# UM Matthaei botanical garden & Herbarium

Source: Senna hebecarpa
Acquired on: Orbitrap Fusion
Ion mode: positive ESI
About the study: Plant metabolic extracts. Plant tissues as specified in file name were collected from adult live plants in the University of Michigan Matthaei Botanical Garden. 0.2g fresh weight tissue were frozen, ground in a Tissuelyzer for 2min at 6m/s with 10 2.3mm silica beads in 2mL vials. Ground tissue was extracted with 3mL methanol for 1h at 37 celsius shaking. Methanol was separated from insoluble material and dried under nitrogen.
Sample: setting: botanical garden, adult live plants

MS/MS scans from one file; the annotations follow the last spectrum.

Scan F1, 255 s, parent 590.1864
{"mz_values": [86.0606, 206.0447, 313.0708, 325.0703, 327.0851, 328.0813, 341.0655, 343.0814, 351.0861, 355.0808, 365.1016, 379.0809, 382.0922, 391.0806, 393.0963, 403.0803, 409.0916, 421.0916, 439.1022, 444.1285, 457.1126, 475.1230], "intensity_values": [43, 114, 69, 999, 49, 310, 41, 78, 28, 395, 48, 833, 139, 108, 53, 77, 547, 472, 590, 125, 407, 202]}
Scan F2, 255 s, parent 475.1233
{"mz_values": [313.0705, 325.0704, 351.0860, 355.0809, 365.1018, 379.0809, 391.0810, 393.0965, 403.0812, 409.0915, 421.0915, 429.1791, 439.1024, 457.1125], "intensity_values": [60, 999, 85, 271, 108, 490, 145, 51, 100, 103, 262, 42, 199, 25], "ion": ["C17H13O6+", "C18H13O6+", "C20H15O6+", "C19H15O7+", "C21H17O6+", "C21H15O7+", "C22H15O7+", "C22H17O7+", "C23H15O7+", "C22H17O8+", "C23H17O8+", "", "C23H19O9+", ""]}
Scan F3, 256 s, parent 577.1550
{"mz_values": [337.0710, 353.0650, 365.0648, 377.0648, 379.0811, 395.0753, 397.0913, 409.0918, 419.0756, 421.0913, 427.1022, 439.1022, 457.1126, 463.1021, 481.1125, 497.1066, 505.1123, 511.1234, 523.1235, 541.1341, 559.1439, 577.1469], "intensity_values": [157, 754, 196, 202, 235, 369, 226, 548, 158, 414, 442, 711, 999, 254, 614, 306, 181, 360, 393, 712, 682, 259], "ion": ["C19H13O6+", "C19H13O7+", "C20H13O7+", "", "C21H15O7+", "C21H15O8+", "C21H17O8+", "C22H17O8+", "", "", "C22H19O9+", "C23H19O9+", "C23H21O10+", "C25H19O9+", "C25H21O10+", "C25H21O11+", "C27H21O10+", "C26H23O11+", "C27H23O11+", "C27H25O12+", "C27H27O13+", ""]}
Scan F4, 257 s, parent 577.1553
{"mz_values": [337.0702, 353.0651, 365.0649, 377.0654, 379.0807, 395.0758, 397.0914, 409.0915, 419.0753, 421.0912, 427.1022, 439.1019, 457.1124, 463.1011, 481.1125, 497.1070, 505.1122, 511.1235, 523.1234, 541.1339, 559.1435, 577.1555], "intensity_values": [150, 664, 186, 179, 214, 242, 271, 544, 135, 304, 452, 546, 999, 200, 701, 170, 182, 413, 384, 667, 660, 218], "ion": ["C19H13O6+", "C19H13O7+", "C20H13O7+", "", "C21H15O7+", "C21H15O8+", "C21H17O8+", "C22H17O8+", "", "", "C22H19O9+", "C23H19O9+", "C23H21O10+", "C25H19O9+", "C25H21O10+", "C25H21O11+", "C27H21O10+", "C26H23O11+", "C27H23O11+", "C27H25O12+", "C27H27O13+", "C27H29O14+ (precursor)"]}
Scan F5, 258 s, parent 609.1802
{"mz_values": [313.0707, 343.0807, 367.0810, 385.0908, 393.0965, 397.0913, 409.0916, 411.1071, 427.1040, 429.1177, 435.1069, 445.1127, 453.1174, 463.1240, 471.1273, 475.1223, 505.1336, 529.1342, 555.1497, 573.1598, 591.1695, 609.1763], "intensity_values": [190, 607, 404, 75, 354, 99, 161, 649, 83, 72, 79, 112, 167, 115, 98, 119, 524, 389, 168, 999, 167, 109], "ion": ["C17H13O6+", "C18H15O7+", "C20H15O7+", "C20H17O8+", "", "C21H17O8+", "", "C22H19O8+", "C22H19O9+", "C22H21O9+", "", "C22H21O10+", "", "C22H23O11+", "C24H23O10+", "C23H23O11+", "C24H25O12+", "C26H25O12+", "C28H27O12+", "C28H29O13+", "C28H31O14+", "C28H33O15+ (precursor)"]}
Scan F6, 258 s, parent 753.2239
{"mz_values": [71.0498, 85.0290, 230.1025, 231.1051, 248.1126, 249.1154, 313.0703, 329.0658, 341.0647, 342.0690, 343.0807, 381.0968, 383.0752, 401.0879, 409.0912, 427.1022, 428.1066, 445.1125, 505.1335, 545.1306, 589.1551, 607.1662], "intensity_values": [105, 164, 190, 65, 86, 52, 81, 82, 81, 56, 245, 73, 460, 78, 64, 999, 67, 292, 111, 152, 338, 336], "ion": ["C4H7O+", "C4H5O2+", "", "", "", "", "C17H13O6+", "C17H13O7+", "C18H13O7+", "", "C18H15O7+", "C21H17O7+", "C20H15O8+", "C20H17O9+", "C22H17O8+", "C22H19O9+", "", "C22H21O10+", "C24H25O12+", "C26H25O13+", "C28H29O14+", "C28H31O15+"]}
Scan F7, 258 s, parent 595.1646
{"mz_values": [313.0703, 325.0714, 343.0810, 351.0865, 367.0809, 379.0811, 397.0914, 415.1019, 433.1125], "intensity_values": [287, 20, 259, 22, 349, 114, 999, 296, 79], "ion": ["C17H13O6+", "", "", "", "C20H15O7+", "", "C21H17O8+", "C21H19O9+", "C21H21O10+"]}
Scan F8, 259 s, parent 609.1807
{"mz_values": [313.0699, 343.0807, 355.0804, 367.0807, 379.0823, 385.0906, 393.0965, 397.0916, 409.0917, 411.1071, 429.1179, 435.1068, 453.1176, 471.1280, 487.1229, 505.1323, 511.1229, 529.1339, 537.1397, 555.1490, 573.1596, 591.1722], "intensity_values": [159, 330, 154, 517, 159, 233, 168, 137, 646, 310, 150, 587, 999, 546, 170, 203, 400, 319, 202, 608, 502, 177], "ion": ["", "", "C19H15O7+", "C20H15O7+", "", "C20H17O8+", "", "", "", "", "", "", "", "C24H23O10+", "C24H23O11+", "C24H25O12+", "C26H23O11+", "C26H25O12+", "C28H25O11+", "C28H27O12+", "C28H29O13+", "C28H31O14+"]}
Scan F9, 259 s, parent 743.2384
{"mz_values": [71.0499, 85.0289, 129.0543, 255.0647, 257.0810, 269.0811, 273.0754, 285.0753, 309.0768, 399.1068, 401.1242, 417.1176, 435.1278], "intensity_values": [82, 168, 58, 114, 32, 25, 206, 242, 22, 120, 24, 999, 71], "ion": ["C4H7O+", "C4H5O2+", "C6H9O3+", "C15H11O4+", "", "", "C15H13O5+", "C16H13O5+", "", "C21H19O8+", "", "C21H21O9+", "C21H23O10+"]}
Scan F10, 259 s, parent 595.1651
{"mz_values": [85.0288, 269.0446, 271.0601, 283.0603, 287.0548, 313.0702, 325.0686, 329.0640, 343.0809, 351.0850, 353.0639, 367.0808, 379.0808, 383.0759, 397.0914, 413.0859, 415.1017, 433.1127, 449.1064, 541.1330, 559.1455, 577.1541], "intensity_values": [31, 67, 74, 23, 135, 272, 26, 32, 232, 26, 41, 374, 135, 24, 999, 49, 291, 127, 39, 21, 24, 23], "ion": ["C4H5O2+", "", "C15H11O5+", "C16H11O5+", "", "C17H13O6+", "", "", "", "", "", "C20H15O7+", "", "", "C21H17O8+", "", "C21H19O9+", "C21H21O10+", "", "", "C27H27O13+", "C27H29O14+"]}
Scan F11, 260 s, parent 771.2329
{"mz_values": [71.0499, 85.0290, 129.0547, 301.0706, 313.0706, 317.0660, 343.0799, 367.0813, 383.0747, 409.0918, 411.1084, 427.1033, 429.1185, 445.1120, 475.1232, 505.1373, 545.1284, 571.1458, 589.1561, 607.1642, 609.1780, 625.1776], "intensity_values": [49, 127, 52, 999, 37, 148, 126, 47, 41, 86, 55, 186, 47, 47, 60, 59, 44, 74, 306, 197, 47, 72], "ion": ["C4H7O+", "C4H5O2+", "C6H9O3+", "C16H13O6+", "", "C16H13O7+", "C18H15O7+", "C20H15O7+", "C20H15O8+", "C22H17O8+", "C22H19O8+", "C22H19O9+", "C22H21O9+", "C22H21O10+", "C23H23O11+", "", "C26H25O13+", "", "C28H29O14+", "C28H31O15+", "", "C28H33O16+"]}
Scan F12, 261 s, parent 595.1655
{"mz_values": [85.0288, 269.0446, 271.0599, 287.0548, 301.0703, 313.0703, 343.0810, 351.0854, 367.0809, 379.0808, 397.0914, 413.0849, 415.1019, 433.1128, 449.1075], "intensity_values": [22, 52, 28, 134, 21, 275, 200, 21, 470, 114, 999, 24, 312, 161, 35], "ion": ["C4H5O2+", "", "C15H11O5+", "", "C16H13O6+", "C17H13O6+", "", "", "C20H15O7+", "", "C21H17O8+", "", "C21H19O9+", "C21H21O10+", ""]}

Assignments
F1 (590.1864): Unknown.
F2 (475.1233): Ion formula C23H23O11+; adduct and structure open.
F3 (577.1550): Ion formula C27H29O14+; adduct and structure open.
Ranked candidates for C27H30O15 [M+H-H2O]+: Vicenin 2, O=c1cc(-c2ccc(O)cc2)oc2c(C3OC(CO)C(O)C(O)C3O)c(O)c(C3OC(CO)C(O)C(O)C3O)c(O)c12, p=0.20; O=c1c(-c2ccc(O)cc2)coc2c(C3OC(CO)C(O)C(O)C3O)c(O)c(C3OC(CO)C(O)C(O)C3O)c(O)c12, p=0.06; something else, p=0.74
F4 (577.1553): Ion formula C27H29O14+; adduct and structure open.
F5 (609.1802): Ion C28H33O15+, likely [M+H]+ of C28H32O15; structure open. Likely class: Flavonoids.
F6 (753.2239): Ion C34H41O19+, likely [M+H]+ of C34H40O19; structure open. Likely class: Flavonoids.
F7 (595.1646): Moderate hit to Saponarin, c1c(OC2OC(CO)C(O)C(O)C2O)c(C2OC(CO)C(O)C(O)C2O)c(O)c2c(=O)cc(-c3ccc(O)cc3)oc12; C27H30O15 as [M+H]+. The formula is firmer than the structure. Compound class: Flavonoids.
F8 (609.1807): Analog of Isoviolanthin (CC1OC(c2c(O)c(C3OC(CO)C(O)C(O)C3O)c3oc(-c4ccc(O)cc4)cc(=O)c3c2O)C(O)C(O)C1O); mass difference +30.0106, +CH2O. So [M+H]+ of C28H32O15. The scaffold is a hypothesis.
F9 (743.2384): Ion C33H43O19+, likely [M+H]+ of C33H42O19; structure open.
F10 (595.1651): [M+H]+ of C27H30O15. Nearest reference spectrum Saponarin, O=c1cc(-c2ccc(O)cc2)oc2cc(OC3OC(CO)C(O)C(O)C3O)c(C3OC(CO)C(O)C(O)C3O)c(O)c12; the fit is partial, so an isomer is as likely. Alternative with the same formula: Vitexin 2''-O-beta-D-glucoside (O=c1cc(-c2ccc(O)cc2)oc2c(C3OC(CO)C(O)C(O)C3OC3OC(CO)C(O)C(O)C3O)c(O)cc(O)c12). Class: Phenylpropanoids and polyketides / Flavonoids.
F11 (771.2329): Ion C34H43O20+, likely [M+H]+ of C34H42O20; structure open.
F12 (595.1655): Tentative: Saponarin (C27H30O15, [M+H]+), O=c1cc(-c2ccc(O)cc2)oc2cc(OC3OC(CO)C(O)C(O)C3O)c(C3OC(CO)C(O)C(O)C3O)c(O)c12, or a close isomer. Ambiguous: Vitexin 2''-O-beta-D-glucoside (O=c1cc(-c2ccc(O)cc2)oc2c(C3OC(CO)C(O)C(O)C3OC3OC(CO)C(O)C(O)C3O)c(O)cc(O)c12) fits too.
